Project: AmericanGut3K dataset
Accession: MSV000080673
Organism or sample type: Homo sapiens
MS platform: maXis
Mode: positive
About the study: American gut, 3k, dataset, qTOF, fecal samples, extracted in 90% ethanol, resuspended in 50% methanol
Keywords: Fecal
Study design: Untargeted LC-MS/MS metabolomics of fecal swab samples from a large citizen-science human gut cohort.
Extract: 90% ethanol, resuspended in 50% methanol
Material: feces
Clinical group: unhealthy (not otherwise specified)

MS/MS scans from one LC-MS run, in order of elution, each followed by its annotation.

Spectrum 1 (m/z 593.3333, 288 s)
124.076 6 C7H10NO+
164.070 4 C9H10NO2+
180.102 76 C10H14NO2+
181.105 8
303.171 100 C17H23N2O3+
304.174 20
343.165 12 C19H23N2O4+
344.172 8
468.249 16 C26H34N3O5+ (C7H11NO lost)
469.252 5
593.333 25 C33H45N4O6+ precursor
Call: C33H45N4O6+; most likely C33H44N4O6 as [M+H]+. No structure assigned. Likely class: Tetrapyrroles and derivatives. (p = 0.99).
Candidates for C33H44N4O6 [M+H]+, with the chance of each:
- Urobilinogen, CCC1=C(C)C(Cc2[nH]c(Cc3[nH]c(CC4NC(=O)C(C)=C4CC)c(C)c3CCC(=O)O)c(CCC(=O)O)c2C)NC1=O (0.47)
- CCC1=C(C)C(Cc2[nH]c(Cc3[nH]c(CC4NC(=O)C(CC)=C4C)c(C)c3CCC(=O)O)c(CCC(=O)O)c2C)NC1=O (0.14)
- not listed (0.39)

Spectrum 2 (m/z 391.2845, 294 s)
119.086 5 C9H11+
121.100 3
133.101 6 C10H13+
145.100 5 C11H13+
147.117 7 C11H15+
149.134 5
159.117 8 C12H15+
161.132 8 C12H17+
175.148 3 C13H19+
187.148 4 C14H19+
199.149 7
201.165 7 C15H21+ (C9H18O4 lost)
213.165 4
215.179 10 C16H23+ (C8H16O4 lost)
245.155 5 C16H21O2+ (C8H18O2 lost)
309.257 17 C23H33+ (CH6O4 lost)
310.260 4
319.240 4
327.269 36 C23H35O+ (CH2O2 + H2O lost)
328.271 9
337.253 20 C24H33O+ (3 H2O lost)
355.264 69 C24H35O2+ (2 H2O lost)
356.266 17
373.273 100 C24H37O3+ (H2O lost)
374.279 23
375.282 4
389.241 19
391.284 26 C24H39O4+ precursor
Call: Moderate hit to 12-Ketolithocholic acid, CC(CCC(=O)O)C1CCC2C3CCC4CC(O)CCC4(C)C3CC(=O)C12C; C24H38O4 as [M+H]+. The formula is firmer than the structure. Class: Lipids and lipid-like molecules > Steroids and steroid derivatives.

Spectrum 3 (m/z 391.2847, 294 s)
119.086 4 C9H11+
121.103 4
133.101 5 C10H13+
135.115 4
145.102 6
147.117 10 C11H15+
159.117 6 C12H15+
161.131 10
187.148 4 C14H19+
199.147 6
201.163 7 C15H21+ (C9H18O4 lost)
213.165 6
215.180 14 C16H23+ (C8H16O4 lost)
245.155 4 C16H21O2+ (C8H18O2 lost)
309.259 19 C23H33+ (CH6O4 lost)
310.260 5
319.244 5
327.269 38 C23H35O+ (CH2O2 + H2O lost)
328.271 7
337.253 16 C24H33O+ (3 H2O lost)
338.255 4
355.263 71 C24H35O2+ (2 H2O lost)
356.267 17
373.274 100 C24H37O3+ (H2O lost)
374.277 19
375.281 4
389.239 4
391.285 24 C24H39O4+ precursor
Call: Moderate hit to 12-Ketolithocholic acid, CC(CCC(=O)O)C1CCC2C3CCC4CC(O)CCC4(C)C3CC(=O)C12C; C24H38O4 as [M+H]+. The formula is firmer than the structure. Belongs to Lipids and lipid-like molecules > Steroids and steroid derivatives.

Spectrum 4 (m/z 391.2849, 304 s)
119.086 4 C9H11+
121.101 4 C9H13+
131.086 3 C10H11+
133.101 5 C10H13+
145.101 23 C11H13+
147.118 6 C11H15+
149.133 10 C11H17+
159.117 5 C12H15+
161.132 6 C12H17+
163.147 4 C12H19+
171.118 4 C13H15+
199.149 10 C15H19+ (C9H20O4 lost)
201.165 7
213.164 6 C16H21+ (C8H18O4 lost)
215.179 10 C16H23+ (C8H16O4 lost)
227.179 5 C17H23+ (C7H16O4 lost)
245.153 6 C16H21O2+ (C8H18O2 lost)
309.258 67 C23H33+ (CH6O4 lost)
310.262 14
319.242 4 C24H31+ (H8O4 lost)
327.271 5
337.253 26 C24H33O+ (3 H2O lost)
338.257 6
355.264 93 C24H35O2+ (2 H2O lost)
356.267 19
373.274 100 C24H37O3+ (H2O lost)
374.278 19
391.285 21 C24H39O4+ precursor
Call: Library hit: 12-Ketolithocholic acid; C24H38O4; [M+H]+; CC(CCC(=O)O)C1CCC2C3CCC4CC(O)CCC4(C)C3CC(=O)C12C. (Steroids and steroid derivatives)

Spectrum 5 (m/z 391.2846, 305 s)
121.101 3
133.101 4
145.101 21 C11H13+
147.117 7
149.133 9 C11H17+
159.117 5
161.134 5
173.133 3
185.133 4
187.149 3
199.149 9 C15H19+ (C9H20O4 lost)
201.164 7 C15H21+ (C9H18O4 lost)
213.165 7 C16H21+ (C8H18O4 lost)
215.180 9 C16H23+ (C8H16O4 lost)
227.180 5 C17H23+ (C7H16O4 lost)
245.154 6 C16H21O2+ (C8H18O2 lost)
247.170 3 C16H23O2+ (C8H16O2 lost)
309.258 73 C23H33+ (CH6O4 lost)
310.262 15
319.242 5 C24H31+ (H8O4 lost)
327.270 5
337.253 23 C24H33O+ (3 H2O lost)
338.256 5
355.264 96 C24H35O2+ (2 H2O lost)
356.267 22
373.274 100 C24H37O3+ (H2O lost)
374.278 25
391.284 23 C24H39O4+ precursor
Call: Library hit: 12-Ketolithocholic acid; C24H38O4; [M+H]+; CC(CCC(=O)O)C1CCC2C3CCC4CC(O)CCC4(C)C3CC(=O)C12C. Class: Lipids and lipid-like molecules > Steroids and steroid derivatives.

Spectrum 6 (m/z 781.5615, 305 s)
145.102 6 C11H13+
149.132 2
171.138 8 C10H19O2+
199.148 5 C15H19+
201.164 3
213.163 3
215.180 5 C16H23+
227.180 2
245.154 4
259.170 2
309.258 46 C23H33+
310.261 10
319.241 2
327.269 2
337.253 14 C24H33O+
338.255 3
355.263 59 C24H35O2+
356.267 13
373.274 64 C24H37O3+
374.277 16
375.281 3
391.285 100 C24H39O4+
392.288 28
393.290 4
778.518 5
Call: The ion is C48H77O8+. Likely class: Steroids and steroid derivatives. (p = 1.00)

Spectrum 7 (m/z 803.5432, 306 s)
309.259 3
355.264 2
356.265 3
373.274 3
374.278 3
391.285 6 C24H39O4+
392.287 6
409.318 3
413.266 100 C24H38NaO4+
414.271 26
415.273 4
431.277 4 C24H40NaO5+
605.397 3
803.546 12 C48H76NaO8+ precursor
Call: The ion is C48H76NaO8+. Likely class: Steroids and steroid derivatives. (p = 1.00)

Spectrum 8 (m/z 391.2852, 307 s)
119.084 3
121.101 3
133.103 3
145.101 20 C11H13+
147.117 5
149.132 8 C11H17+
159.117 5
161.133 3 C12H17+
163.149 3 C12H19+
171.118 3
185.133 3
199.149 11 C15H19+ (C9H20O4 lost)
201.165 6 C15H21+ (C9H18O4 lost)
213.163 7 C16H21+ (C8H18O4 lost)
215.179 11 C16H23+ (C8H16O4 lost)
227.180 4 C17H23+ (C7H16O4 lost)
245.154 4 C16H21O2+ (C8H18O2 lost)
309.258 64 C23H33+ (CH6O4 lost)
310.262 12
319.243 4 C24H31+ (H8O4 lost)
327.269 5 C23H35O+ (CH2O2 + H2O lost)
337.253 23 C24H33O+ (3 H2O lost)
338.258 5
355.263 93 C24H35O2+ (2 H2O lost)
356.267 21
373.274 100 C24H37O3+ (H2O lost)
374.277 21
391.285 23 C24H39O4+ precursor
Call: [M+H]+ of C24H38O4. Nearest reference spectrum 12-Ketolithocholic acid, CC(CCC(=O)O)C1CCC2C3CCC4CC(O)CCC4(C)C3CC(=O)C12C; the fit is partial, so an isomer is as likely. Compound class: Lipids and lipid-like molecules > Steroids and steroid derivatives.

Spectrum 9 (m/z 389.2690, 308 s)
119.085 3
133.100 3
145.101 7 C11H13+
147.117 13 C11H15+
149.132 2
157.100 3
159.120 3
161.134 3
165.127 4
173.134 3
185.133 2
197.132 3
199.148 5 C15H19+ (C9H18O4 lost)
211.148 2
213.166 5
307.242 6 C23H31+ (CH6O4 lost)
309.256 3
325.253 48 C23H33O+ (CH2O2 + H2O lost)
326.256 10
327.257 2
335.237 6 C24H31O+ (3 H2O lost)
353.248 19 C24H33O2+ (2 H2O lost)
354.249 4
355.268 2
371.258 100 C24H35O3+ (H2O lost)
372.262 25
373.267 3
389.267 9 C24H37O4+ precursor
Call: The ion is C24H37O4+. Likely class: Steroids and steroid derivatives. (p = 1.00)

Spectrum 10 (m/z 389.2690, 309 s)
119.087 3
133.102 3
145.101 6 C11H13+
147.117 13 C11H15+
149.133 3
159.119 2
161.133 2
197.132 3
199.148 5 C15H19+ (C9H18O4 lost)
213.165 7 C16H21+ (C8H16O4 lost)
243.137 3
245.156 2
307.242 6 C23H31+ (CH6O4 lost)
325.252 34 C23H33O+ (CH2O2 + H2O lost)
326.258 8
335.238 6 C24H31O+ (3 H2O lost)
353.248 17 C24H33O2+ (2 H2O lost)
354.250 4
371.258 100 C24H35O3+ (H2O lost)
372.262 21
373.270 3
389.267 8 C24H37O4+ precursor
Call: The ion is C24H37O4+. Likely class: Steroids and steroid derivatives. (p = 1.00)

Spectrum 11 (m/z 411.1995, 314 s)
79.053 1
83.089 1
93.070 3 C7H9+
107.086 3 C8H11+
119.086 1 C9H11+
121.102 2 C9H13+
133.097 1
149.133 15 C11H17+
150.137 3
151.140 1
167.141 1 C9H20NaO+
231.138 2
236.879 1
289.173 2
291.157 5 C15H24NaO4+ (C4H8O4 lost)
292.159 1
307.158 1
317.191 1
329.193 1 C15H30NaO6+ (C4H2O2 lost)
349.194 1
350.196 1
351.177 17 C17H28NaO6+ (C2H4O2 lost)
352.180 2
409.221 7
411.198 100 C19H32NaO8+ precursor
Call: C19H32NaO8+; most likely C19H32O8 as [M+Na]+. No structure assigned. Likely class: Carboxylic acids and derivatives. (p = 0.99)

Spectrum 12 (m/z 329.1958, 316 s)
79.055 13 C6H7+
81.063 6
87.028 5
91.054 5 C7H7+
93.070 15 C7H9+
95.082 5
98.974 6
107.086 49 C8H11+
109.103 5
111.079 6
121.077 6
122.102 5
123.048 4
139.146 5
149.009 5 C4H5O6+ (C13H24 lost)
149.111 9
149.133 100 C11H17+ (C6H12O6 lost)
150.140 13
167.139 9
194.168 4
200.100 6
207.176 15
227.206 4
251.194 11
270.155 6
277.207 4
296.068 4
327.270 4
Call: The ion is C17H29O6+. (p = 0.95)

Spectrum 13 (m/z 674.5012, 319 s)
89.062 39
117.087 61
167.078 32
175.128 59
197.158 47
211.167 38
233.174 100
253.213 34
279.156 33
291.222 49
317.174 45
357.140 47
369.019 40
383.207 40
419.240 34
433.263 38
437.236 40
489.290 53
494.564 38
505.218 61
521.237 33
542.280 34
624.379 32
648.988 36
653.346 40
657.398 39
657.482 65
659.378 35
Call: No confident match or formula.

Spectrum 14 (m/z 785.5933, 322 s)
135.117 2
147.117 2
175.147 2
195.139 3
201.165 2
215.179 4 C16H23+
221.155 3
229.196 2
243.212 2
247.170 3
261.186 2
275.200 2
321.258 3
339.268 7 C24H35O+
357.279 100 C24H37O2+
358.282 26
359.287 3
375.290 14 C24H39O3+
376.294 4
767.580 2
785.592 10 C48H81O8+ precursor
Call: The ion is C48H81O8+. Likely class: Steroids and steroid derivatives. (p = 1.00)

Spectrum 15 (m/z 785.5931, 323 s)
175.148 2
195.139 3
215.179 4
221.155 3
229.197 2
243.211 2
247.169 3
261.185 2
275.201 2
321.258 2
339.268 6 C24H35O+
357.279 100 C24H37O2+
358.282 26
359.286 4
375.289 14 C24H39O3+
376.293 4
767.583 2
785.593 10 C48H81O8+ precursor
Call: The ion is C48H81O8+. Likely class: Steroids and steroid derivatives. (p = 1.00)

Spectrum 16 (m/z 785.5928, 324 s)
175.148 3
195.138 3
215.179 4
221.154 2
243.210 2
247.170 3
261.186 2
275.201 2
321.258 3
339.269 6 C24H35O+
355.264 3
357.279 100 C24H37O2+
358.283 25
359.287 4
373.274 3
375.289 15 C24H39O3+
376.293 4
767.583 2
785.594 10 C48H81O8+ precursor
Call: The ion is C48H81O8+. Likely class: Steroids and steroid derivatives. (p = 1.00)

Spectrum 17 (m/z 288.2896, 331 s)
82.073 8
83.047 7
95.085 10 C7H11+ (C10H27NO2 lost)
109.103 5
160.116 8
171.099 5
173.130 6
200.154 6
207.009 6
226.246 7
240.270 15
241.274 6
245.962 9
252.216 8
252.268 17 C17H34N+ (2 H2O lost)
266.230 8
270.280 88 C17H36NO+ (H2O lost)
271.272 13
288.290 100 C17H38NO2+ precursor
Call: C17H38NO2+; most likely C17H37NO2 as [M+H]+. No structure assigned. (p = 0.90)

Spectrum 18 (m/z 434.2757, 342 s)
83.084 12
93.070 10 C7H9+
95.085 29 C7H11+
96.056 10
107.087 33
121.100 20
123.120 18
133.067 15
133.102 9
135.082 8
135.115 22
147.119 25
161.128 14
177.164 88 C13H21+
178.165 18
199.169 20 C12H23O2+
217.200 8
235.205 29
237.185 24 C15H25O2+ (C6H15NO6 lost)
263.203 9
295.225 15
297.208 100 C20H27NO+•
298.212 14
317.211 9 C20H29O3+ (CH11NO5 lost)
357.226 96 C19H33O6+ (C2H7NO2 lost)
358.227 10
377.224 19
414.325 10
Call: The ion is C21H40NO8+. Likely class: Carboxylic acids and derivatives. (p = 1.00)

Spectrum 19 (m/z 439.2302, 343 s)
79.053 1
81.070 1 C6H9+
95.088 2
107.086 2 C8H11+
121.101 3 C9H13+
135.115 1
138.108 1
149.130 1
157.102 1
175.149 1
177.164 5 C13H21+
195.175 1 C13H23O+
199.167 1
259.165 3
263.196 1
299.258 1
317.210 1 C20H29O3+ (CH7NaO5 lost)
319.190 7 C19H27O4+ (C2H9NaO4 lost)
377.228 1
379.210 16 C19H32NaO6+ (C2H4O2 lost)
380.212 3
381.200 1
437.197 2
437.249 6
439.230 100 C21H36NaO8+ precursor
Call: C21H36NaO8+; most likely C21H36O8 as [M+Na]+. No structure assigned. Likely class: Carboxylic acids and derivatives. (p = 0.98)

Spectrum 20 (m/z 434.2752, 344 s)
75.045 4
79.053 7 C6H7+
81.072 6
93.056 6
95.087 21
107.084 12
109.099 7
121.101 33 C9H13+
135.116 6 C10H15+
177.164 100 C13H21+
178.165 10
195.174 16 C13H23O+
199.170 7 C12H23O2+
208.101 5
217.195 6 C16H25+
227.191 6
235.206 5 C16H27O+ (C5H13NO7 lost)
237.183 28
238.194 6
253.214 4
297.207 31 C17H29O4+ (C4H11NO4 lost)
298.207 9
317.204 4
355.259 7
357.229 57
358.234 6
377.235 9
415.329 5
Call: C21H40NO8+; most likely C21H36O8 as [M+NH4]+. No structure assigned. Likely class: Carboxylic acids and derivatives. (p = 0.96).
Candidates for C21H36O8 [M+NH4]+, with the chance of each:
- [7-acetyloxy-4,4-bis(3-acetyloxypropyl)heptyl] acetate, CC(=O)OCCCC(CCCOC(C)=O)(CCCOC(C)=O)CCCOC(C)=O (0.07)
- [(2S,3S,4R)-2,3,4-triacetyloxytridecyl] acetate, CCCCCCCCCC(OC(C)=O)C(OC(C)=O)C(COC(C)=O)OC(C)=O (0.05)
- not listed (0.88)

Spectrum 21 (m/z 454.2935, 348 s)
142.026 2
216.064 2
282.279 12 C18H36NO+ (C3H9O6P lost)
313.274 100 C19H37O3+ (C2H8NO4P lost)
314.277 19
393.239 7 C19H38O6P+ (C2H7NO lost)
436.283 19 C21H43NO6P+ (H2O lost)
437.287 3
454.294 47 C21H45NO7P+ precursor
Call: Fragments are those of a lysophosphatidylethanolamine. Mass fits LPE 16:0, C21H44NO7P, as [M+H]+.

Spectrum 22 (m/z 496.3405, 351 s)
86.096 2
104.107 20 C5H14NO+
105.111 1
125.000 5 C2H6O4P+
184.073 53 C5H15NO4P+
185.076 3
258.111 1
313.275 2
478.329 4 C24H49NO6P+ (H2O lost)
479.333 1
496.340 100 C24H51NO7P+ precursor
Call: lysophosphatidylcholine; LPC 16:0; C24H50NO7P; [M+H]+.
